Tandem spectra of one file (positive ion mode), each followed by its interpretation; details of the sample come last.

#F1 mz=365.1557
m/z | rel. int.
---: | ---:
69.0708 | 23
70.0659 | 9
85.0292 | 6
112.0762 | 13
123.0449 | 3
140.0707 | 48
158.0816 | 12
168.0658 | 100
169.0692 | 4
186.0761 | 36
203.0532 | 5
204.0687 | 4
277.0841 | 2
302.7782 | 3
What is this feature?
Likely formula C14H21NO9 ([M+NH4]+, ion C14H25N2O9+). (p = 0.98). Energy setting: 27.5.
Peak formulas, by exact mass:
- 69.0708 C5H9+
- 70.0659 C4H8N+
- 85.0292 C4H5O2+
- 112.0762 C6H10NO+
- 140.0707 C7H10NO2+
- 158.0816 C7H12NO3+
- 168.0658 C8H10NO3+
- 186.0761 C8H12NO4+

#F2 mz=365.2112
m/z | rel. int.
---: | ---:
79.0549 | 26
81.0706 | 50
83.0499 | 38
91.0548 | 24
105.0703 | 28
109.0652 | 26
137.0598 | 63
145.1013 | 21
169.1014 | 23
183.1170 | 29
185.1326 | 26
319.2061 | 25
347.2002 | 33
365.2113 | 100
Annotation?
Ion formula C24H29O3+; adduct and structure open. (p = 0.99). Energy setting: 27.5.
Peak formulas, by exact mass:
- 79.0549 C6H7+
- 81.0706 C6H9+
- 83.0499 C5H7O+
- 91.0548 C7H7+
- 105.0703 C8H9+
- 109.0652 C7H9O+
- 137.0598 C8H9O2+
- 145.1013 C11H13+
- 169.1014 C13H13+
- 183.1170 C14H15+
- 185.1326 C14H17+
- 319.2061 C23H27O+ (loss of CH2O2)
- 347.2002 C24H27O2+ (loss of H2O)
- 365.2113 C24H29O3+ (precursor)

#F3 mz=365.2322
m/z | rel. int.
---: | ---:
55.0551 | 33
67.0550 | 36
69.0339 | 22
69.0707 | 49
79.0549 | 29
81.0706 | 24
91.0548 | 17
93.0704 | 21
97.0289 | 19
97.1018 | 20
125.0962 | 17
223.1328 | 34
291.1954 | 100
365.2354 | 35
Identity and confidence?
Ion formula C21H33O5+; adduct and structure open. (p = 0.99). Energy setting: 27.5.
Peak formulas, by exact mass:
- 55.0551 C4H7+
- 67.0550 C5H7+
- 69.0339 C4H5O+
- 69.0707 C5H9+
- 79.0549 C6H7+
- 81.0706 C6H9+
- 91.0548 C7H7+
- 93.0704 C7H9+
- 97.0289 C5H5O2+
- 97.1018 C7H13+
- 125.0962 C8H13O+
- 223.1328 C13H19O3+
- 291.1954 C18H27O3+ (loss of C3H6O2)
- 365.2354 C21H33O5+ (precursor)

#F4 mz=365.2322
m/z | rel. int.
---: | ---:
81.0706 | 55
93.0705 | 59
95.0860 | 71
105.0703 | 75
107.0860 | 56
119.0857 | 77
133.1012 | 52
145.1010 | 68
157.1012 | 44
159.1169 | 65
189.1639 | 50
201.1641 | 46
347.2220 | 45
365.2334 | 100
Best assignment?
Ion formula C21H33O5+; adduct and structure open. (p = 1.00). Energy setting: 27.5.
Peak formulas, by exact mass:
- 81.0706 C6H9+
- 93.0705 C7H9+
- 95.0860 C7H11+
- 105.0703 C8H9+
- 107.0860 C8H11+
- 119.0857 C9H11+
- 133.1012 C10H13+
- 145.1010 C11H13+
- 157.1012 C12H13+
- 159.1169 C12H15+
- 189.1639 C14H21+
- 201.1641 C15H21+
- 347.2220 C21H31O4+ (loss of H2O)
- 365.2334 C21H33O5+ (precursor)

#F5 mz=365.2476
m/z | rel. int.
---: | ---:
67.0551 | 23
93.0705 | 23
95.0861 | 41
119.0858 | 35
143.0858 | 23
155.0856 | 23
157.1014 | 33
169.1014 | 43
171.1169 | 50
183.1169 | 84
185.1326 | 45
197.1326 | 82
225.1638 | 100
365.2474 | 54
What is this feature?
Ion formula C25H33O2+; adduct and structure open. (p = 0.98). Energy setting: 27.5.
Peak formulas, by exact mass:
- 67.0551 C5H7+
- 93.0705 C7H9+
- 95.0861 C7H11+
- 119.0858 C9H11+
- 143.0858 C11H11+
- 155.0856 C12H11+
- 157.1014 C12H13+
- 169.1014 C13H13+
- 171.1169 C13H15+
- 183.1169 C14H15+
- 185.1326 C14H17+
- 197.1326 C15H17+
- 225.1638 C17H21+
- 365.2474 C25H33O2+ (precursor)

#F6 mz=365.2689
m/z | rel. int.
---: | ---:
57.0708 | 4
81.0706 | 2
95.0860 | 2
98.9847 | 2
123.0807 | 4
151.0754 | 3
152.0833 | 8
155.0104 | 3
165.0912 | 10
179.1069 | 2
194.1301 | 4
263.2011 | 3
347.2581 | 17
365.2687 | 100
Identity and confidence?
Ion formula C22H37O4+; adduct and structure open. (p = 1.00). Energy setting: 27.5.
Peak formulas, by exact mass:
- 57.0708 C4H9+
- 81.0706 C6H9+
- 95.0860 C7H11+
- 123.0807 C8H11O+
- 151.0754 C9H11O2+
- 152.0833 C9H12O2+•
- 165.0912 C10H13O2+
- 179.1069 C11H15O2+
- 194.1301 C12H18O2+•
- 263.2011 C17H27O2+
- 347.2581 C22H35O3+ (loss of H2O)
- 365.2687 C22H37O4+ (precursor)

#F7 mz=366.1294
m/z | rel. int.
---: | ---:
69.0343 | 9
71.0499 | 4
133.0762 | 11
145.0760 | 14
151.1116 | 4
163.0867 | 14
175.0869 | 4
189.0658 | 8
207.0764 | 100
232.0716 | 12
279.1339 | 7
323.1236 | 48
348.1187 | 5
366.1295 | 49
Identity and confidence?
Likely formula C16H19N3O7 ([M+H]+, ion C16H20N3O7+). (p = 0.80). Energy setting: 27.5.
Peak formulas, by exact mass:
- 69.0343 C4H5O+
- 133.0762 C8H9N2+
- 145.0760 C9H9N2+
- 163.0867 C9H11N2O+
- 175.0869 C10H11N2O+
- 189.0658 C10H9N2O2+
- 207.0764 C10H11N2O3+
- 232.0716 C11H10N3O3+
- 279.1339 C14H19N2O4+ (loss of C2HNO3)
- 323.1236 C15H19N2O6+ (loss of HNCO)
- 348.1187 C16H18N3O6+ (loss of H2O)
- 366.1295 C16H20N3O7+ (precursor)

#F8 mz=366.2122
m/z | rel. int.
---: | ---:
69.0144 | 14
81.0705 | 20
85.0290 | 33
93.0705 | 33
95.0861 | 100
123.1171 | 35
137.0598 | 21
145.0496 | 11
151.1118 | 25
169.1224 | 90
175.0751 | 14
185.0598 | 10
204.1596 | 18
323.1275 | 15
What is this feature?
Likely formula C16H28O8 ([M+NH4]+, ion C16H32NO8+). (p = 0.99). Energy setting: 27.5.
Peak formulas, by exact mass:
- 81.0705 C6H9+
- 85.0290 C4H5O2+
- 93.0705 C7H9+
- 95.0861 C7H11+
- 123.1171 C9H15+
- 137.0598 C8H9O2+
- 145.0496 C6H9O4+
- 151.1118 C10H15O+
- 169.1224 C10H17O2+
- 175.0751 C11H11O2+
- 185.0598 C12H9O2+
- 204.1596 C10H22NO3+

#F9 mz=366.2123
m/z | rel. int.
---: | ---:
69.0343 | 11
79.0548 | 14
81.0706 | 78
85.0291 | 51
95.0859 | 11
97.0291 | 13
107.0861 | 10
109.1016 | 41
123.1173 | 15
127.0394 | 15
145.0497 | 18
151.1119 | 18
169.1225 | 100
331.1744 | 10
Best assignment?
Likely formula C16H28O8 ([M+NH4]+, ion C16H32NO8+). (p = 0.94). Energy setting: 27.5.
Peak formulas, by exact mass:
- 69.0343 C4H5O+
- 79.0548 C6H7+
- 81.0706 C6H9+
- 85.0291 C4H5O2+
- 95.0859 C7H11+
- 97.0291 C5H5O2+
- 107.0861 C8H11+
- 109.1016 C8H13+
- 123.1173 C9H15+
- 127.0394 C6H7O3+
- 145.0497 C6H9O4+
- 151.1119 C10H15O+
- 169.1225 C10H17O2+

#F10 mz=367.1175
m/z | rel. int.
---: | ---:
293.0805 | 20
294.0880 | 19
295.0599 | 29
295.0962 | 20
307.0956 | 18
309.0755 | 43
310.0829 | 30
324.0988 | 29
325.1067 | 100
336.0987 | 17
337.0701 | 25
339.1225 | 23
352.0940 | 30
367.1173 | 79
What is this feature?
Ion formula C21H19O6+; adduct and structure open. (p = 0.97). Energy setting: 27.5.
Peak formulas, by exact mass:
- 293.0805 C18H13O4+ (loss of C3H6O2)
- 295.0599 C17H11O5+ (loss of C4H8O)
- 295.0962 C18H15O4+ (loss of C3H4O2)
- 309.0755 C18H13O5+ (loss of C3H6O)
- 324.0988 C19H16O5+•
- 325.1067 C19H17O5+ (loss of C2H2O)
- 336.0987 C20H16O5+•
- 339.1225 C20H19O5+ (loss of CO)
- 352.0940 C20H16O6+•
- 367.1173 C21H19O6+ (precursor)

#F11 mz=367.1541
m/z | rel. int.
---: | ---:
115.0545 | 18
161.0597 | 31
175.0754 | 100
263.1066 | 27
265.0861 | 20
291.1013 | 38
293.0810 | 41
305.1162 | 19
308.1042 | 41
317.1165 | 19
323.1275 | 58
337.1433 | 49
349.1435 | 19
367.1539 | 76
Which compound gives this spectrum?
Ion formula C22H23O5+; adduct and structure open. (p = 1.00). Energy setting: 27.5.
Peak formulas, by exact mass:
- 115.0545 C9H7+
- 161.0597 C10H9O2+
- 175.0754 C11H11O2+
- 263.1066 C18H15O2+
- 265.0861 C17H13O3+
- 291.1013 C19H15O3+ (loss of C3H8O2)
- 293.0810 C18H13O4+ (loss of C4H10O)
- 308.1042 C19H16O4+•
- 323.1275 C20H19O4+ (loss of C2H4O)
- 337.1433 C21H21O4+ (loss of CH2O)
- 349.1435 C22H21O4+ (loss of H2O)
- 367.1539 C22H23O5+ (precursor)

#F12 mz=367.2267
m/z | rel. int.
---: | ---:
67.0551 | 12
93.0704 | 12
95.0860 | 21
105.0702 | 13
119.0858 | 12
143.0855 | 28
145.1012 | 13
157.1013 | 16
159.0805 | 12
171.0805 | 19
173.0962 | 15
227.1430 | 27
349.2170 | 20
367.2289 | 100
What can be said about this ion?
Ion formula C24H31O3+; adduct and structure open. Likely class: Steroids and steroid derivatives. (p = 1.00). Energy setting: 27.5.
Peak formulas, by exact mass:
- 67.0551 C5H7+
- 93.0704 C7H9+
- 95.0860 C7H11+
- 105.0702 C8H9+
- 119.0858 C9H11+
- 143.0855 C11H11+
- 145.1012 C11H13+
- 157.1013 C12H13+
- 159.0805 C11H11O+
- 171.0805 C12H11O+
- 173.0962 C12H13O+
- 227.1430 C16H19O+
- 349.2170 C24H29O2+ (loss of H2O)
- 367.2289 C24H31O3+ (precursor)

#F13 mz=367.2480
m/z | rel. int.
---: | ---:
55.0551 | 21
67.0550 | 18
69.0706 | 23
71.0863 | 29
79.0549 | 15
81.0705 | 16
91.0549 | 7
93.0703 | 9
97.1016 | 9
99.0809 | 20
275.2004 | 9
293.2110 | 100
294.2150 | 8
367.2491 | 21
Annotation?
Ion formula C21H35O5+; adduct and structure open. (p = 0.96). Energy setting: 27.5.
Peak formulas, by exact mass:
- 55.0551 C4H7+
- 67.0550 C5H7+
- 69.0706 C5H9+
- 71.0863 C5H11+
- 79.0549 C6H7+
- 81.0705 C6H9+
- 91.0549 C7H7+
- 93.0703 C7H9+
- 97.1016 C7H13+
- 99.0809 C6H11O+
- 275.2004 C18H27O2+ (loss of C3H8O3)
- 293.2110 C18H29O3+ (loss of C3H6O2)
- 367.2491 C21H35O5+ (precursor)

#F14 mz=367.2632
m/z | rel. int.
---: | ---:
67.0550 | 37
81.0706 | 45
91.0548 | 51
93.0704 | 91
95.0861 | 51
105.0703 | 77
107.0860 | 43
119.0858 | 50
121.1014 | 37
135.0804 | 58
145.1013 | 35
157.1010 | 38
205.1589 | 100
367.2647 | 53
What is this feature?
Ion formula C25H35O2+; adduct and structure open. (p = 0.99). Energy setting: 27.5.
Candidates, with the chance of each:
- CC(C=O)=CC=CC=C(C)C=CC=C(C)C=CC1C(C)=CC(O)CC1(C)C as [M+H]+ 19%
- CC(C=O)=CC=CC=C(C)C=CC=C(C)C=CC1(O)C(C)(C)CCCC1(C)O as [M+H-H2O]+ 8%
- not listed 73%
Peak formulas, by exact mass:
- 67.0550 C5H7+
- 81.0706 C6H9+
- 91.0548 C7H7+
- 93.0704 C7H9+
- 95.0861 C7H11+
- 105.0703 C8H9+
- 107.0860 C8H11+
- 119.0858 C9H11+
- 121.1014 C9H13+
- 135.0804 C9H11O+
- 145.1013 C11H13+
- 157.1010 C12H13+
- 205.1589 C14H21O+
- 367.2647 C25H35O2+ (precursor)

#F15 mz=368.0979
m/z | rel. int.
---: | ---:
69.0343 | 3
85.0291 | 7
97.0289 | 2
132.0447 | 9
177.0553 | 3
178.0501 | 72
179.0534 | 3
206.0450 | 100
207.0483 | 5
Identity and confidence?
Ion formula C16H18NO9+; adduct and structure open. (p = 1.00). Energy setting: 27.5.
Peak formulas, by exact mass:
- 85.0291 C4H5O2+
- 132.0447 C8H6NO+
- 178.0501 C9H8NO3+
- 206.0450 C10H8NO4+

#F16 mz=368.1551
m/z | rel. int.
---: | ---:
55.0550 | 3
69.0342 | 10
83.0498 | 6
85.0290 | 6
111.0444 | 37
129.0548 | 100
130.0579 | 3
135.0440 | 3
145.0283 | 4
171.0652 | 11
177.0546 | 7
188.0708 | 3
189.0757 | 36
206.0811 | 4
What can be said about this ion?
Likely formula C14H22O10 ([M+NH4]+, ion C14H26NO10+). (p = 0.99). Energy setting: 27.5.
Peak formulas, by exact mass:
- 69.0342 C4H5O+
- 83.0498 C5H7O+
- 85.0290 C4H5O2+
- 111.0444 C6H7O2+
- 129.0548 C6H9O3+
- 145.0283 C9H5O2+
- 171.0652 C8H11O4+
- 177.0546 C10H9O3+
- 189.0757 C8H13O5+

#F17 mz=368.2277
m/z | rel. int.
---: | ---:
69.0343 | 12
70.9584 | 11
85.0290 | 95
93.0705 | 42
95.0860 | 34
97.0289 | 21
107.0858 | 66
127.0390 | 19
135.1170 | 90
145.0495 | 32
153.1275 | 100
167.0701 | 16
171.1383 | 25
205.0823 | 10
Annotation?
Likely formula C16H30O8 ([M+NH4]+, ion C16H34NO8+). (p = 0.92). Energy setting: 27.5.
Peak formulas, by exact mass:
- 69.0343 C4H5O+
- 85.0290 C4H5O2+
- 93.0705 C7H9+
- 95.0860 C7H11+
- 97.0289 C5H5O2+
- 107.0858 C8H11+
- 127.0390 C6H7O3+
- 135.1170 C10H15+
- 145.0495 C6H9O4+
- 153.1275 C10H17O+
- 167.0701 C9H11O3+
- 171.1383 C10H19O2+

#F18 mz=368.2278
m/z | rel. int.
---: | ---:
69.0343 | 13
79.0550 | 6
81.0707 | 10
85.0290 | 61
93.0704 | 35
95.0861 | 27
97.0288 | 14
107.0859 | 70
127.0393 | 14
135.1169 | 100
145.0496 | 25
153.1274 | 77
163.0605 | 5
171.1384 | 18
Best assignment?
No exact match. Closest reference: 2-[(2E)-4-hydroxy-3,7-dimethylocta-2,6-dienoxy]-6-(hydroxymethyl)oxane-3,4,5-triol, CC(C)=CCC(O)C(C)=CCOC1OC(CO)C(O)C(O)C1O ([M+NH4]+ 350.2173), shifted by +18.0106 (+H2O). 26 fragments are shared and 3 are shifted. Ion formula C16H34NO8+. The scaffold is a hypothesis. Energy setting: 27.5.
Peak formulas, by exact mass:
- 69.0343 C4H5O+
- 79.0550 C6H7+
- 81.0707 C6H9+
- 85.0290 C4H5O2+
- 93.0704 C7H9+
- 95.0861 C7H11+
- 97.0288 C5H5O2+
- 107.0859 C8H11+
- 127.0393 C6H7O3+
- 135.1169 C10H15+
- 145.0496 C6H9O4+
- 153.1274 C10H17O+
- 163.0605 C6H11O5+
- 171.1384 C10H19O2+

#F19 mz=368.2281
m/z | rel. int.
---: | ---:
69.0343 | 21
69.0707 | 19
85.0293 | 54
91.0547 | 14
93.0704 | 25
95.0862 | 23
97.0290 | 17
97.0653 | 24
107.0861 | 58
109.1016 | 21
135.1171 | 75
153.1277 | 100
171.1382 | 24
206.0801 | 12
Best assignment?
Likely formula C16H30O8 ([M+NH4]+, ion C16H34NO8+). (p = 0.93). Energy setting: 27.5.
Peak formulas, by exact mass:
- 69.0343 C4H5O+
- 69.0707 C5H9+
- 85.0293 C4H5O2+
- 91.0547 C7H7+
- 93.0704 C7H9+
- 95.0862 C7H11+
- 97.0290 C5H5O2+
- 97.0653 C6H9O+
- 107.0861 C8H11+
- 109.1016 C8H13+
- 135.1171 C10H15+
- 153.1277 C10H17O+
- 171.1382 C10H19O2+

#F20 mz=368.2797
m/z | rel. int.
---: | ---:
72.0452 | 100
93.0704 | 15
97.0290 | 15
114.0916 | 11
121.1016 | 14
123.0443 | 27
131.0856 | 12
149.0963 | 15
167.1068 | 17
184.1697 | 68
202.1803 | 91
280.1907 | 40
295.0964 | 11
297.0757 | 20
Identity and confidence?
Ion formula C21H38NO4+; adduct and structure open. (p = 0.99). Energy setting: 27.5.
Peak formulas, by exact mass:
- 72.0452 C3H6NO+
- 93.0704 C7H9+
- 97.0290 C5H5O2+
- 114.0916 C6H12NO+
- 121.1016 C9H13+
- 123.0443 C7H7O2+
- 131.0856 C10H11+
- 149.0963 C10H13O+
- 167.1068 C10H15O2+
- 184.1697 C11H22NO+
- 202.1803 C11H24NO2+
- 280.1907 C16H26NO3+ (loss of C5H12O)

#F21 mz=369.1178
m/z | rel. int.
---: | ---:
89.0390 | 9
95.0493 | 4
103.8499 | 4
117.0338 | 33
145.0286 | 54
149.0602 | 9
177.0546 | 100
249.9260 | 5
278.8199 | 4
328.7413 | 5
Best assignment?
Level 2: 4-Feruloylquinic acid | C17H20O9 | [M+H]+ | COc1cc(C=CC(=O)OC2C(O)CC(O)(C(=O)O)CC2O)ccc1O Ambiguous: 3-O-Feruloylquinic acid (COc1cc(C=CC(=O)OC2CC(O)(C(=O)O)CC(O)C2O)ccc1O) fits too. Class: Organooxygen compounds. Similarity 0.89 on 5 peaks. Energy setting: 27.5.
Peak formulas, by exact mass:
- 89.0390 C7H5+
- 117.0338 C8H5O+
- 145.0286 C9H5O2+
- 149.0602 C9H9O2+
- 177.0546 C10H9O3+

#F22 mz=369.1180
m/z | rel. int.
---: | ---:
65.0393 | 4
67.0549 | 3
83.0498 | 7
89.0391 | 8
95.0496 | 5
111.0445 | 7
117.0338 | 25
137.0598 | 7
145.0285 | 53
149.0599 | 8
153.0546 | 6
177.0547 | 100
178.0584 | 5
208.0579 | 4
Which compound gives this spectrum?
4-Feruloylquinic acid, C17H20O9, [M+H]+, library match (level 2). SMILES COc1cc(C=CC(=O)OC2C(O)CC(O)(C(=O)O)CC2O)ccc1O Could also be 3-O-Feruloylquinic acid (COc1cc(C=CC(=O)OC2CC(O)(C(=O)O)CC(O)C2O)ccc1O). Class: Organic oxygen compounds > Organooxygen compounds. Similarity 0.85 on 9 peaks. Energy setting: 27.5.
Peak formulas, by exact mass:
- 89.0391 C7H5+
- 117.0338 C8H5O+
- 145.0285 C9H5O2+
- 149.0599 C9H9O2+
- 177.0547 C10H9O3+

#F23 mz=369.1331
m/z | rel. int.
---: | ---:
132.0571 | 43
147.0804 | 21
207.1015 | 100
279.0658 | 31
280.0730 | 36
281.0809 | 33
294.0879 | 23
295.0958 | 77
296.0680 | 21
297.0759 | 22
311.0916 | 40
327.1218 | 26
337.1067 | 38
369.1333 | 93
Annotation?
Ion formula C21H21O6+; adduct and structure open. (p = 0.95). Energy setting: 27.5.
Peak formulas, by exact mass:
- 132.0571 C9H8O+•
- 147.0804 C10H11O+
- 207.1015 C12H15O3+
- 279.0658 C17H11O4+ (loss of C4H10O2)
- 280.0730 C17H12O4+•
- 281.0809 C17H13O4+ (loss of C4H8O2)
- 296.0680 C17H12O5+•
- 297.0759 C17H13O5+ (loss of C4H8O)
- 311.0916 C18H15O5+ (loss of C3H6O)
- 337.1067 C20H17O5+ (loss of CH4O)
- 369.1333 C21H21O6+ (precursor)

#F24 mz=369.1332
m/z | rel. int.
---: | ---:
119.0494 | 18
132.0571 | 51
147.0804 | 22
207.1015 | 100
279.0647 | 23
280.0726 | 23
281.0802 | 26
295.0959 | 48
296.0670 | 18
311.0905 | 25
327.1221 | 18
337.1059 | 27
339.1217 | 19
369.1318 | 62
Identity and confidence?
Ion formula C21H21O6+; adduct and structure open. (p = 0.95). Energy setting: 27.5.
Peak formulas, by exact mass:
- 119.0494 C8H7O+
- 132.0571 C9H8O+•
- 147.0804 C10H11O+
- 207.1015 C12H15O3+
- 279.0647 C17H11O4+ (loss of C4H10O2)
- 280.0726 C17H12O4+•
- 369.1318 C21H21O6+ (precursor)

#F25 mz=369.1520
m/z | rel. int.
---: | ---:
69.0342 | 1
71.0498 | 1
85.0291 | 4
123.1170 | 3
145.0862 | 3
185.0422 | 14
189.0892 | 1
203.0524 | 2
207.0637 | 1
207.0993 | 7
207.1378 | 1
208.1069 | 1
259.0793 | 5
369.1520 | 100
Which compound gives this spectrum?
Likely formula C16H26O8 ([M+Na]+, ion C16H26NaO8+). (p = 0.99). Energy setting: 27.5.
Peak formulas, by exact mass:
- 69.0342 C4H5O+
- 71.0498 C4H7O+
- 85.0291 C4H5O2+
- 123.1170 C9H15+
- 145.0862 C7H13O3+
- 185.0422 C6H10NaO5+
- 189.0892 C10H14NaO2+
- 203.0524 C6H12NaO6+
- 207.0637 C9H12NaO4+
- 207.0993 C10H16NaO3+
- 207.1378 C13H19O2+
- 259.0793 C9H16NaO7+
- 369.1520 C16H26NaO8+ (precursor)

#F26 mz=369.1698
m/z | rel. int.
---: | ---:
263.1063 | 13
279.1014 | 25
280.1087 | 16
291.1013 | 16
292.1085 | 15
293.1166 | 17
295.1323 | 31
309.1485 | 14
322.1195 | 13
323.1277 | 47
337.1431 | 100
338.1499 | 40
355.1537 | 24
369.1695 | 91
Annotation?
Ion formula C22H25O5+; adduct and structure open. (p = 0.97). Energy setting: 27.5.
Peak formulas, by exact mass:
- 263.1063 C18H15O2+
- 279.1014 C18H15O3+ (loss of C4H10O2)
- 291.1013 C19H15O3+ (loss of C3H10O2)
- 309.1485 C20H21O3+ (loss of C2H4O2)
- 322.1195 C20H18O4+•
- 323.1277 C20H19O4+ (loss of C2H6O)
- 337.1431 C21H21O4+ (loss of CH4O)
- 355.1537 C21H23O5+ (loss of CH2)
- 369.1695 C22H25O5+ (precursor)

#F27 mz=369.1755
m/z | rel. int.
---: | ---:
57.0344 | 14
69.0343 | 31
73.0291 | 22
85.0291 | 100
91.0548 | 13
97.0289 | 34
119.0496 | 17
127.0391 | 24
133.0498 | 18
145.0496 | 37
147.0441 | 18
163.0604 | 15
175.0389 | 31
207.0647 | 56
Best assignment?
Likely formula C15H28O10 ([M+H]+, ion C15H29O10+). (p = 0.93). Energy setting: 27.5.
Peak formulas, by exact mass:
- 57.0344 C3H5O+
- 69.0343 C4H5O+
- 73.0291 C3H5O2+
- 85.0291 C4H5O2+
- 91.0548 C7H7+
- 97.0289 C5H5O2+
- 119.0496 C8H7O+
- 127.0391 C6H7O3+
- 133.0498 C5H9O4+
- 145.0496 C6H9O4+
- 147.0441 C9H7O2+
- 163.0604 C6H11O5+
- 175.0389 C10H7O3+

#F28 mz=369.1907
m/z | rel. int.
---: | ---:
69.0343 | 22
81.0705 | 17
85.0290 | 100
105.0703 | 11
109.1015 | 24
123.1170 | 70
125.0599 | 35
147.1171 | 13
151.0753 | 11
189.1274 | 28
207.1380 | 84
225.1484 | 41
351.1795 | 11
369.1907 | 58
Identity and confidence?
Ion formula C19H29O7+; adduct and structure open. (p = 0.99). Energy setting: 27.5.
Peak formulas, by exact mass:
- 69.0343 C4H5O+
- 81.0705 C6H9+
- 85.0290 C4H5O2+
- 105.0703 C8H9+
- 109.1015 C8H13+
- 123.1170 C9H15+
- 125.0599 C7H9O2+
- 147.1171 C11H15+
- 151.0753 C9H11O2+
- 189.1274 C13H17O+
- 207.1380 C13H19O2+
- 225.1484 C13H21O3+
- 369.1907 C19H29O7+ (precursor)

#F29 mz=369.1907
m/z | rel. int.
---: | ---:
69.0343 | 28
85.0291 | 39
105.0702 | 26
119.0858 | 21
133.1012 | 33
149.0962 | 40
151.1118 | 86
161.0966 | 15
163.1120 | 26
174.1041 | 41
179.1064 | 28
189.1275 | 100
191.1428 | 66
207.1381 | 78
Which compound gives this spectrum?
Ion formula C19H29O7+; adduct and structure open. (p = 0.99). Energy setting: 27.5.
Peak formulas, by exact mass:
- 69.0343 C4H5O+
- 85.0291 C4H5O2+
- 105.0702 C8H9+
- 119.0858 C9H11+
- 133.1012 C10H13+
- 149.0962 C10H13O+
- 151.1118 C10H15O+
- 161.0966 C11H13O+
- 163.1120 C11H15O+
- 174.1041 C12H14O+•
- 179.1064 C11H15O2+
- 189.1275 C13H17O+
- 191.1428 C13H19O+
- 207.1381 C13H19O2+

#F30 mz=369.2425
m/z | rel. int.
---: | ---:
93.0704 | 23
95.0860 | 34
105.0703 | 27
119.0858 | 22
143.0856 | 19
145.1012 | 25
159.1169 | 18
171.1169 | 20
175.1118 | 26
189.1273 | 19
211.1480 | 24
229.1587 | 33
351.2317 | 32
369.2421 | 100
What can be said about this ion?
Ion formula C24H33O3+; adduct and structure open. (p = 1.00). Energy setting: 27.5.
Peak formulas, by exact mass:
- 93.0704 C7H9+
- 95.0860 C7H11+
- 105.0703 C8H9+
- 119.0858 C9H11+
- 143.0856 C11H11+
- 145.1012 C11H13+
- 159.1169 C12H15+
- 171.1169 C13H15+
- 175.1118 C12H15O+
- 189.1273 C13H17O+
- 211.1480 C16H19+
- 229.1587 C16H21O+
- 351.2317 C24H31O2+ (loss of H2O)
- 369.2421 C24H33O3+ (precursor)

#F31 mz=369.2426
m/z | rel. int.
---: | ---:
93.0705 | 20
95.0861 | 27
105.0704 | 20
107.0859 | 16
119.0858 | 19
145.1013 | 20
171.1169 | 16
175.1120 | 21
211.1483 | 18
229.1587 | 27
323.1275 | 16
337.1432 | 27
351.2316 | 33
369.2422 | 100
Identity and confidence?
Ion formula C24H33O3+; adduct and structure open. (p = 1.00). Energy setting: 27.5.
Peak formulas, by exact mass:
- 93.0705 C7H9+
- 95.0861 C7H11+
- 105.0704 C8H9+
- 107.0859 C8H11+
- 119.0858 C9H11+
- 145.1013 C11H13+
- 171.1169 C13H15+
- 175.1120 C12H15O+
- 211.1483 C16H19+
- 229.1587 C16H21O+
- 351.2316 C24H31O2+ (loss of H2O)
- 369.2422 C24H33O3+ (precursor)

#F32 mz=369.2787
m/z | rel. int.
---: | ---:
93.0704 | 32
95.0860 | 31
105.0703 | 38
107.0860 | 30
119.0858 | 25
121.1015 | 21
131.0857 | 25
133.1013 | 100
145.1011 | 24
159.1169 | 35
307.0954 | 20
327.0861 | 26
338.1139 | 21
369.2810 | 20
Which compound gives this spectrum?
Ion formula C25H37O2+; adduct and structure open. (p = 0.94). Energy setting: 27.5.
Peak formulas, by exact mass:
- 93.0704 C7H9+
- 95.0860 C7H11+
- 105.0703 C8H9+
- 107.0860 C8H11+
- 119.0858 C9H11+
- 121.1015 C9H13+
- 131.0857 C10H11+
- 133.1013 C10H13+
- 145.1011 C11H13+
- 159.1169 C12H15+
- 369.2810 C25H37O2+ (precursor)

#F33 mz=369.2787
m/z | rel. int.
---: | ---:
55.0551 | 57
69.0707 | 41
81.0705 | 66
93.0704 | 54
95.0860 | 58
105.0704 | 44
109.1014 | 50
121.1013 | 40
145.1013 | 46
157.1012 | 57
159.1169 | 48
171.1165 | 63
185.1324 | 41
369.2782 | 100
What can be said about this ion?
Ion formula C25H37O2+; adduct and structure open. Likely class: Steroids and steroid derivatives. (p = 1.00). Energy setting: 27.5.
Peak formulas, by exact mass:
- 55.0551 C4H7+
- 69.0707 C5H9+
- 81.0705 C6H9+
- 93.0704 C7H9+
- 95.0860 C7H11+
- 105.0704 C8H9+
- 109.1014 C8H13+
- 121.1013 C9H13+
- 145.1013 C11H13+
- 157.1012 C12H13+
- 159.1169 C12H15+
- 171.1165 C13H15+
- 185.1324 C14H17+
- 369.2782 C25H37O2+ (precursor)

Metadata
Organism listed for the study: Schisandra chinensis
MS platform: Q Exactive
Project: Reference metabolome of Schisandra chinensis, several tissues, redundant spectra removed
